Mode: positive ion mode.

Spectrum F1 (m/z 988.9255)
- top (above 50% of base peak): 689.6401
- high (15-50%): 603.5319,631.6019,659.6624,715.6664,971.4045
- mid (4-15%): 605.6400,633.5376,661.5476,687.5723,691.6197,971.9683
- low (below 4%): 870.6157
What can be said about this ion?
Ion formula C63H122NO6+; adduct and structure open. Class: Glycerolipids. Retention time: 27.9 min.
Peak formulas, by exact mass: 603.5319 C39H71O4+; 631.6019 C42H79O3+; 689.6401 C45H85O4+; 691.6197 C44H83O5+

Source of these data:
Source: Mus musculus
Instrument: LTQ-FT Thermo Scientific
Method: TG positive mode LC-MS, LTQ ion trap
Genotype: wild type
Material: hepatocyte lipid droplets
Treatment: fed normal chow diet
Data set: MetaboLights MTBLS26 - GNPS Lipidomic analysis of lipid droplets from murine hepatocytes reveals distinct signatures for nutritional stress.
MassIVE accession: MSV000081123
